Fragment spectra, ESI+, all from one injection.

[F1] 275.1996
275.1999=999 (precursor)
119.0857=327 (C9H11+)
91.0541=249 (C7H7+)
105.0698=230 (C8H9+)
133.1010=218 (C10H13+)
147.1164=184 (C11H15+)
95.0855=97 (C7H11+)
93.0693=80 (C7H9+)
121.1013=78 (C9H13+)
145.1011=75 (C11H13+)
67.0545=74 (C5H7+)
131.0855=73 (C10H11+)
161.1317=71 (C12H17+)
81.0701=65 (C6H9+)
Result: Composition C18H27O2+; not identified further. Estimated probability 1.00. It comes off at 4.7 min.

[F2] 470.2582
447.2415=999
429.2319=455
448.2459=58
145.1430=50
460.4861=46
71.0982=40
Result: Not annotated. It comes off at 5.3 min.

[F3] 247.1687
247.1686=999 (precursor)
187.1480=438 (C14H19+ loss of C2H4O2)
119.0855=408 (C9H11+)
147.1165=359 (C11H15+)
105.0699=357 (C8H9+)
211.1480=340 (C16H19+ loss of 2 H2O)
133.1010=307 (C10H13+)
81.0700=235 (C6H9+)
145.1009=204 (C11H13+)
229.1578=192 (C16H21O+ loss of H2O)
131.0853=179 (C10H11+)
95.0854=168 (C7H11+)
169.1013=147 (C13H13+ loss of C3H10O2)
159.1169=144 (C12H15+ loss of C4H8O2)
Result: Composition C16H23O2+; not identified further. Estimated probability 1.00. It comes off at 5.2 min.

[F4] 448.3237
75.0265=999 (C3H7S+)
430.3134=424 (C27H44NOS+ loss of H2O)
92.0527=257 (C3H10NS+)
339.2678=135 (C24H35O+)
161.1322=132 (C12H17+)
448.3241=130 (precursor)
321.2573=110 (C24H33+)
174.0945=101 (C8H16NOS+)
135.1170=91 (C10H15+)
81.0700=82 (C6H9+)
431.3174=77
175.1479=72 (C13H19+)
147.1169=72 (C11H15+)
133.1013=55 (C10H13+)
Result: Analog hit: Met-HDCA | CSCCC(NC(=O)CCC(C)C1CCC2C3CC(O)C4CC(O)CCC4(C)C3CCC12C)C(=O)O | [M+H-H2O]+ | delta -58.0055 | -C2H2O2. That gives C27H46NO2S+. Treat the relationship as a lead only. It comes off at 5.3 min.

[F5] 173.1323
173.1319=999 (precursor)
131.0855=397 (C10H11+ loss of C3H6)
145.1008=214 (C11H13+ loss of C2H4)
149.9403=199
158.1084=101 (C12H14+•)
131.9291=76
117.0696=73 (C9H9+ loss of C4H8)
90.9029=70
105.0694=25 (C8H9+ loss of C5H8)
144.0928=24
143.0849=23 (C11H11+ loss of C2H6)
93.0700=22 (C7H9+ loss of C6H8)
81.0698=21 (C6H9+ loss of C7H8)
119.0847=20 (C9H11+ loss of C4H6)
Result: Composition C13H17+; not identified further. Estimated probability 0.99. It comes off at 5.2 min.
Ranked candidates for C13H18O [M+H-H2O]+: 0.10 4,6,7-trimethyl-1,2,3,4-tetrahydronaphthalen-1-ol, Cc1cc2c(cc1C)C(O)CCC2C; 0.04 2,2,4,7-tetramethyl-1,3-dihydroinden-1-ol, Cc1ccc(C)c2c1CC(C)(C)C2O; 0.86 none of these

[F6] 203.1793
203.1795=999 (precursor)
147.1162=427 (C11H15+ loss of C4H8)
95.0854=350 (C7H11+)
161.1321=315 (C12H17+ loss of C3H6)
133.1010=285 (C10H13+ loss of C5H10)
119.0855=279 (C9H11+ loss of C6H12)
109.1012=220 (C8H13+ loss of C7H10)
107.0855=220 (C8H11+ loss of C7H12)
105.0697=197 (C8H9+ loss of C7H14)
121.1008=154 (C9H13+ loss of C6H10)
81.0699=139 (C6H9+)
159.1166=75 (C12H15+ loss of C3H8)
69.0702=68 (C5H9+)
185.1322=62
Result: Composition C15H23+; not identified further. Estimated probability 1.00. It comes off at 5.4 min.

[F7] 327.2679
215.1793=999 (C16H23+)
327.2677=846 (precursor)
309.2567=297 (C23H33+ loss of H2O)
201.1632=184 (C15H21+)
147.1166=183 (C11H15+)
107.0854=171 (C8H11+)
161.1324=163 (C12H17+)
149.1323=130 (C11H17+)
159.1168=106 (C12H15+)
95.0855=97 (C7H11+)
216.1825=94
213.1636=93 (C16H21+)
145.1010=87 (C11H13+)
119.0853=83 (C9H11+)
Result: Composition C23H35O+; not identified further. Class: Steroids and steroid derivatives. Estimated probability 1.00. It comes off at 5.1 min.

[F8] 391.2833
373.2736=999 (C24H37O3+ loss of H2O)
355.2629=717 (C24H35O2+ loss of 2 H2O)
159.1167=609 (C12H15+)
147.1168=209 (C11H15+)
105.0700=195 (C8H9+)
133.1011=194 (C10H13+)
161.1322=180 (C12H17+)
145.1010=170 (C11H13+)
199.1479=165 (C15H19+)
374.2763=165
95.0855=163 (C7H11+)
173.1323=158 (C13H17+)
121.1010=154 (C9H13+)
81.0698=140 (C6H9+)
Result: C24H39O4+; most likely C24H38O4 as [M+H]+. No structure assigned. Estimated probability 0.81. It comes off at 5.2 min.
Ranked candidates for C24H38O4 [M+H]+: 0.09 CC(CCC(=O)O)C1CCC2C3CC(=O)C4CC(O)CCC4(C)C3CCC12C; 0.05 3beta,7beta-Dihydroxychol-5-en-24-oic Acid, CC(CCC(=O)O)C1CCC2C3C(O)C=C4CC(O)CCC4(C)C3CCC12C; 0.86 none of these

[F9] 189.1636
189.1635=999 (precursor)
133.1010=271 (C10H13+ loss of C4H8)
95.0854=270 (C7H11+ loss of C7H10)
107.0854=245 (C8H11+ loss of C6H10)
81.0699=163 (C6H9+)
147.1166=142 (C11H15+ loss of C3H6)
93.0698=136 (C7H9+ loss of C7H12)
119.0854=107 (C9H11+ loss of C5H10)
161.1324=85 (C12H17+ loss of C2H4)
105.0698=83 (C8H9+ loss of C6H12)
109.1011=79 (C8H13+ loss of C6H8)
121.1011=54 (C9H13+ loss of C5H8)
79.0543=46 (C6H7+)
91.0541=44 (C7H7+ loss of C7H14)
Result: Composition C14H21+; not identified further. Estimated probability 1.00. It comes off at 5.1 min.

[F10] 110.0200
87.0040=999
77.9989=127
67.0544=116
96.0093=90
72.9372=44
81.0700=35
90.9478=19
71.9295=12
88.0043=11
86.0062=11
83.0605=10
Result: No confident match or formula. It comes off at 5.3 min.

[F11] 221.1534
161.1323=999 (C12H17+ loss of C2H4O2)
221.1531=509 (precursor)
107.0854=413 (C8H11+)
203.1429=315 (C14H19O+ loss of H2O)
185.1323=208 (C14H17+ loss of 2 H2O)
81.0699=179 (C6H9+)
159.1167=175 (C12H15+ loss of C2H6O2)
119.0854=175 (C9H11+)
93.0698=171 (C7H9+)
105.0698=152 (C8H9+)
175.1478=121 (C13H19+ loss of CH2O2)
133.1010=98 (C10H13+ loss of C4H8O2)
165.0909=97 (C10H13O2+ loss of C4H8)
95.0854=82 (C7H11+)
Result: Composition C14H21O2+; not identified further. Estimated probability 1.00. It comes off at 5.2 min.

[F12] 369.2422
369.2423=999 (precursor)
351.2316=272 (C24H31O2+ loss of H2O)
173.0962=167 (C12H13O+)
175.1126=110
81.0699=94 (C6H9+)
209.1330=79 (C16H17+)
157.1014=77 (C12H13+)
121.1011=74 (C9H13+)
105.0695=66 (C8H9+)
181.1227=63 (C11H17O2+)
131.0854=62 (C10H11+)
163.1124=57 (C11H15O+)
202.9571=49
114.9739=45
Result: Composition C24H33O3+; not identified further. Estimated probability 0.93. It comes off at 4.8 min.
Ranked candidates for C24H32O3 [M+H]+: 0.29 CCC1CC2=CC(=O)CCC2C2CCC3(C)C(C4CC4C34CCC(=O)O4)C12; 0.07 CCC1CC2=C(CCC(=O)C2)C2CCC3(C)C(C4CC4C34CCC(=O)O4)C12; 0.06 CC1C2=CC(=O)CCC2C2CCC3(C)C(C4CC4C34CCC(=O)O4)C2C1C; 0.58 none of these

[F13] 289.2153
289.2155=999 (precursor)
95.0854=283 (C7H11+)
147.1166=242 (C11H15+)
107.0854=201 (C8H11+)
121.1011=175 (C9H13+)
109.1011=172 (C8H13+)
133.1010=152 (C10H13+)
149.1325=149 (C11H17+)
81.0699=133 (C6H9+)
161.1323=133 (C12H17+)
175.1479=126 (C13H19+)
271.2050=105 (C19H27O+ loss of H2O)
135.1166=101 (C10H15+)
119.0855=101 (C9H11+)
Result: Composition C19H29O2+; not identified further. Estimated probability 1.00. It comes off at 5.1 min.

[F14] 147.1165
147.1166=999 (precursor)
105.0698=596 (C8H9+ loss of C3H6)
119.0854=431 (C9H11+ loss of C2H4)
91.0541=259 (C7H7+ loss of C4H8)
123.9643=148
67.0545=85 (C5H7+ loss of C6H8)
81.0699=76 (C6H9+ loss of C5H6)
79.0543=68 (C6H7+ loss of C5H8)
69.0701=58 (C5H9+ loss of C6H6)
93.0698=52 (C7H9+ loss of C4H6)
106.0729=34
145.1012=33
55.0546=32 (C4H7+ loss of C7H8)
64.9275=23
Result: Composition C11H15+; not identified further. Estimated probability 1.00. It comes off at 5.1 min.

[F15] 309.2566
309.2568=999 (precursor)
145.1010=546 (C11H13+)
149.1323=227 (C11H17+)
201.1635=112 (C15H21+)
215.1792=109 (C16H23+ loss of C7H10)
199.1478=88 (C15H19+)
147.1167=86 (C11H15+)
161.1323=81 (C12H17+)
227.1791=76 (C17H23+ loss of C6H10)
213.1636=72 (C16H21+ loss of C7H12)
107.0854=71 (C8H11+)
159.1167=54 (C12H15+)
95.0854=50 (C7H11+)
81.0699=50 (C6H9+)
Result: Composition C23H33+; not identified further. Possibly formed in the source. Estimated probability 0.98. It comes off at 5.4 min.

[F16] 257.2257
257.2263=999 (precursor)
147.1167=306 (C11H15+)
161.1324=264 (C12H17+ loss of C7H12)
175.1480=227 (C13H19+ loss of C6H10)
95.0855=205 (C7H11+)
109.1011=190 (C8H13+)
121.1010=170 (C9H13+)
149.1324=142 (C11H17+)
135.1167=141 (C10H15+)
81.0699=121 (C6H9+)
239.1790=87
107.0854=87 (C8H11+)
93.0698=80 (C7H9+)
133.1010=78 (C10H13+)
Result: Composition C19H29+; not identified further. Class: Steroids and steroid derivatives. Estimated probability 1.00. It comes off at 5.1 min.
Ranked candidates: 0.17 Androstane-3,17-diol, CC12CCC3C(CCC4CC(O)CCC43C)C1CCC2O as [M+H-2H2O]+; 0.09 CC12CCCC1C1CC=C3CC(O)CCC3(C)C1CC2 as [M+H-H2O]+; 0.09 CC12CCCC=C1CCC1C2CCC2(C)C(O)CCC12 as [M+H-H2O]+; 0.65 none of these

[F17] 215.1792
215.1793=999 (precursor)
159.1167=162 (C12H15+ loss of C4H8)
133.1010=159 (C10H13+ loss of C6H10)
119.0854=127 (C9H11+ loss of C7H12)
145.1010=114 (C11H13+ loss of C5H10)
105.0698=103 (C8H9+)
107.0854=101 (C8H11+)
95.0855=99 (C7H11+)
121.1011=83 (C9H13+ loss of C7H10)
173.1323=83 (C13H17+ loss of C3H6)
81.0699=53 (C6H9+)
93.0698=48 (C7H9+)
147.1166=46 (C11H15+ loss of C5H8)
131.0854=44 (C10H11+ loss of C6H12)
Result: Composition C16H23+; not identified further. Estimated probability 1.00. It comes off at 5.7 min.

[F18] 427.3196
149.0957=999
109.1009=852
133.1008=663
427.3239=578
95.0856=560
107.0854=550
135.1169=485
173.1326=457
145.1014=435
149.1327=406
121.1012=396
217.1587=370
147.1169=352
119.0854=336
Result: Unknown. It comes off at 5.2 min.

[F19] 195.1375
135.1166=999 (C10H15+ loss of C2H4O2)
177.1272=283 (C12H17O+ loss of H2O)
81.0699=245 (C6H9+)
107.0854=205 (C8H11+ loss of C4H8O2)
93.0698=193 (C7H9+)
195.1378=165 (precursor)
95.0854=160 (C7H11+)
133.1010=113 (C10H13+ loss of C2H6O2)
149.1323=106 (C11H17+ loss of CH2O2)
159.1168=93 (C12H15+ loss of 2 H2O)
121.1011=79 (C9H13+ loss of C3H6O2)
113.9636=74
136.1201=63
135.0440=59
Result: Composition C12H19O2+; not identified further. Estimated probability 1.00. It comes off at 5.1 min.

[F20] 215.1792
215.1794=999 (precursor)
133.1011=163 (C10H13+ loss of C6H10)
159.1168=161 (C12H15+ loss of C4H8)
119.0854=131 (C9H11+ loss of C7H12)
105.0698=120 (C8H9+)
145.1011=113 (C11H13+ loss of C5H10)
107.0854=112 (C8H11+)
121.1011=101 (C9H13+ loss of C7H10)
173.1323=87 (C13H17+ loss of C3H6)
95.0854=77 (C7H11+)
81.0699=71 (C6H9+)
131.0854=63 (C10H11+ loss of C6H12)
93.0698=61 (C7H9+)
147.1167=45 (C11H15+ loss of C5H8)
Result: Composition C16H23+; not identified further. Estimated probability 1.00. It comes off at 5.1 min.

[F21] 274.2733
274.2737=999 (precursor)
88.0757=104 (C4H10NO+)
256.2627=41 (C16H34NO+ loss of H2O)
133.1008=40
93.0697=37 (C7H9+)
215.1794=35
106.0861=34 (C4H12NO2+)
231.1945=26
105.0843=25
Result: C16H36NO2+; most likely C16H35NO2 as [M+H]+. No structure assigned. Estimated probability 0.95. It comes off at 5.3 min.
Ranked candidates: 0.47 Lauryldiethanolamine, CCCCCCCCCCCCN(CCO)CCO as [M+H]+; 0.09 Palmitic acid, CCCCCCCCCCCCCCCC(=O)O as [M+NH4]+; 0.44 none of these

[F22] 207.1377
147.1166=999 (C11H15+ loss of C2H4O2)
119.0854=195 (C9H11+ loss of C4H8O2)
207.1370=168 (precursor)
105.0698=164 (C8H9+)
189.1270=149 (C13H17O+ loss of H2O)
161.1323=114 (C12H17+ loss of CH2O2)
93.0698=106 (C7H9+)
145.1010=98 (C11H13+ loss of C2H6O2)
107.0854=91 (C8H11+)
133.1010=80 (C10H13+ loss of C3H6O2)
148.1201=78
171.1165=74 (C13H15+ loss of 2 H2O)
99.0440=49 (C5H7O2+)
55.0547=43 (C4H7+)
Result: Composition C13H19O2+; not identified further. Estimated probability 1.00. It comes off at 5.1 min.

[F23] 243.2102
243.2104=999 (precursor)
147.1167=202 (C11H15+ loss of C7H12)
95.0854=156 (C7H11+)
135.1167=145 (C10H15+)
187.1480=129 (C14H19+ loss of C4H8)
81.0699=126 (C6H9+)
133.1011=118 (C10H13+)
149.1324=113 (C11H17+ loss of C7H10)
161.1323=102 (C12H17+ loss of C6H10)
107.0854=100 (C8H11+)
109.1012=90 (C8H13+)
121.1010=87 (C9H13+)
173.1325=84 (C13H17+ loss of C5H10)
93.0699=73 (C7H9+)
Result: Composition C18H27+; not identified further. Estimated probability 1.00. It comes off at 5.1 min.

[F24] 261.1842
261.1843=999 (precursor)
119.0854=879 (C9H11+)
161.1323=762 (C12H17+)
147.1166=429 (C11H15+)
201.1635=412 (C15H21+ loss of C2H4O2)
133.1009=401 (C10H13+)
101.0596=377 (C5H9O2+)
95.0855=324 (C7H11+)
105.0698=323 (C8H9+)
243.1741=283 (C17H23O+ loss of H2O)
225.1636=255 (C17H21+ loss of 2 H2O)
55.0546=227 (C4H7+)
159.1165=219 (C12H15+)
107.0855=214 (C8H11+)
Result: Composition C17H25O2+; not identified further. Estimated probability 1.00. It comes off at 5.1 min.

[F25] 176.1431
176.1429=999 (precursor)
121.1011=164 (C9H13+ loss of C3H5N)
107.0855=152 (C8H11+ loss of C4H7N)
95.0856=147 (C7H11+ loss of C5H7N)
134.0964=125 (C9H12N+ loss of C3H6)
81.0699=69 (C6H9+ loss of C6H9N)
93.0700=62 (C7H9+ loss of C5H9N)
105.0696=53 (C8H9+ loss of C4H9N)
119.0856=53 (C9H11+ loss of C3H7N)
133.1011=47 (C10H13+ loss of C2H5N)
135.1163=34 (C10H15+ loss of C2H3N)
73.0925=32
153.9371=31
119.1369=29
Result: Composition C12H18N+; not identified further. Estimated probability 0.99. It comes off at 5.7 min.

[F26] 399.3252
399.3247=999 (precursor)
381.3143=589 (C27H41O+ loss of H2O)
95.0855=284 (C7H11+)
107.0854=275 (C8H11+)
147.1166=271 (C11H15+)
109.1012=262 (C8H13+)
145.1011=229 (C11H13+)
159.1167=163 (C12H15+)
161.1320=157 (C12H17+)
133.1009=156 (C10H13+)
81.0699=155 (C6H9+)
121.1010=139 (C9H13+)
119.0855=126 (C9H11+)
185.1327=108 (C14H17+)
Result: Composition C27H43O2+; not identified further. Estimated probability 1.00. It comes off at 5.0 min.

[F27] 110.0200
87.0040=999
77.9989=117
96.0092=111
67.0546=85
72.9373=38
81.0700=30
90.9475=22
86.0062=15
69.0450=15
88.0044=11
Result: Unassigned. It comes off at 5.5 min.

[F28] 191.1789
191.1790=999 (precursor)
121.1010=559 (C9H13+ loss of C5H10)
95.0854=512 (C7H11+ loss of C7H12)
135.1166=451 (C10H15+ loss of C4H8)
107.0854=269 (C8H11+ loss of C6H12)
109.1011=257 (C8H13+ loss of C6H10)
93.0698=189 (C7H9+ loss of C7H14)
69.0701=146 (C5H9+)
148.1117=145
149.1322=139 (C11H17+ loss of C3H6)
81.0700=121 (C6H9+)
146.0601=99
83.0852=79 (C6H11+)
97.1009=75 (C7H13+ loss of C7H10)
Result: Composition C14H23+; not identified further. Estimated probability 1.00. It comes off at 5.4 min.

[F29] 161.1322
161.1324=999 (precursor)
105.0698=556 (C8H9+ loss of C4H8)
119.0854=531 (C9H11+ loss of C3H6)
133.1010=340 (C10H13+ loss of C2H4)
91.0542=213 (C7H7+ loss of C5H10)
81.0699=190 (C6H9+ loss of C6H8)
93.0698=132 (C7H9+ loss of C5H8)
67.0545=95 (C5H7+ loss of C7H10)
95.0854=84 (C7H11+ loss of C5H6)
79.0543=62 (C6H7+ loss of C6H10)
107.0854=53 (C8H11+ loss of C4H6)
69.0701=49 (C5H9+ loss of C7H8)
55.0547=35 (C4H7+)
106.0729=25
Result: Composition C12H17+; not identified further. Estimated probability 0.99. It comes off at 5.2 min.

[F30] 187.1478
187.1477=999 (precursor)
145.1008=545 (C11H13+ loss of C3H6)
88.0214=355
159.1169=213 (C12H15+ loss of C2H4)
172.1240=62 (C13H16+•)
131.0857=56 (C10H11+ loss of C4H8)
83.0855=53 (C6H11+)
54.9839=41
85.9211=37
53.9397=37
Result: Composition C14H19+; not identified further. Estimated probability 1.00. It comes off at 4.9 min.

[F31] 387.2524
369.2423=999 (C24H33O3+ loss of H2O)
387.2529=246 (precursor)
173.0963=147 (C12H13O+)
370.2461=72
120.0271=67
142.1867=64
Result: C24H35O4+; most likely C24H34O4 as [M+H]+. No structure assigned. Estimated probability 0.72. It comes off at 4.8 min.

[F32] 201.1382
201.1385=999 (precursor)
159.1170=144 (C12H15+ loss of CH2N2)
145.1008=106 (C11H13+ loss of C2H4N2)
183.0062=29
107.0854=25 (C8H11+ loss of C5H6N2)
131.0860=23 (C10H11+ loss of C3H6N2)
81.0701=20 (C6H9+)
74.0966=19 (C4H12N+)
Result: C13H17N2+; most likely C13H16N2 as [M+H]+. No structure assigned. Estimated probability 0.85. It comes off at 4.9 min.

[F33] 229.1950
229.1948=999 (precursor)
133.1010=139 (C10H13+ loss of C7H12)
147.1167=128 (C11H15+ loss of C6H10)
173.1323=128 (C13H17+ loss of C4H8)
159.1167=127 (C12H15+ loss of C5H10)
119.0854=117 (C9H11+)
95.0854=113 (C7H11+)
211.1480=112
135.1166=107 (C10H15+ loss of C7H10)
121.1010=93 (C9H13+)
81.0699=85 (C6H9+)
187.1479=78 (C14H19+ loss of C3H6)
107.0854=71 (C8H11+)
145.1010=71 (C11H13+ loss of C6H12)
Result: Composition C17H25+; not identified further. Estimated probability 0.99. It comes off at 5.1 min.

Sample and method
Organism or sample type: Rattus norvegicus
Instrument: Q Exactive
Sample: method: C18 reverse phase, positive mode, Q Exactive; material: cecum; setting: site MI; extract: 50% MeOH
Data set: CMI - SEED - Cecum Metabolomics
Keywords: rat, cecum, SEED, CMI
